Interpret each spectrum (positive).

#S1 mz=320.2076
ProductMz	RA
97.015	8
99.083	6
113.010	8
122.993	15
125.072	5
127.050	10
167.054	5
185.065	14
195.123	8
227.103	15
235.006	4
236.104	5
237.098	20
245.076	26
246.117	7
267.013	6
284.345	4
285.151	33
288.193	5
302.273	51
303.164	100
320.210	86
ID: No confident match or formula. Retention time: 5.4 min.

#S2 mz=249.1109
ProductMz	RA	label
99.044	4
121.028	7	C7H5O2+
149.059	100	C9H9O2+
175.075	11	C11H11O2+ loss of C3H6O2
175.111	8	C12H15O+ loss of C2H2O3
179.106	2
189.091	22	C12H13O2+ loss of C2H4O2
203.106	14	C13H15O2+ loss of CH2O2
205.086	3
221.117	11	C13H17O3+ loss of CO
231.101	7	C14H15O3+ loss of H2O
249.111	17	C14H17O4+ (precursor)
ID: The ion is C14H17O4+. Retention time: 5.5 min.

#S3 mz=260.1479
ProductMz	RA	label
95.085	9	C7H11+
97.064	15	C6H9O+
99.044	23	C5H7O2+
99.080	7	C6H11O+
100.075	15	C5H10NO+
102.054	41	C4H8NO2+
111.080	7	C7H11O+
130.086	52	C6H12NO2+
137.096	31	C9H13O+
154.122	11	C9H16NO+
155.070	8	C8H11O3+
155.107	47	C9H15O2+
156.138	100	C9H18NO+
168.103	7
173.082	11
173.117	25	C9H17O3+ loss of C3H5NO2
184.132	7	C10H18NO2+ loss of C2H4O3
212.165	12
224.163	19
242.138	7	C12H20NO4+ loss of H2O
242.176	30
260.148	95	C12H22NO5+ (precursor)
ID: Ion C12H22NO5+, likely [M+H]+ of C12H21NO5; structure open. Retention time: 5.1 min.

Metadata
Organism or sample type: Homo sapiens
MS platform: LTQ Orbitrap Velos
Time: 0 hours
Treatment: MERS-CoV delta35 mutant infection
Material: Calu-3 2B4 cells
Method: lipidomics, positive mode
Dataset: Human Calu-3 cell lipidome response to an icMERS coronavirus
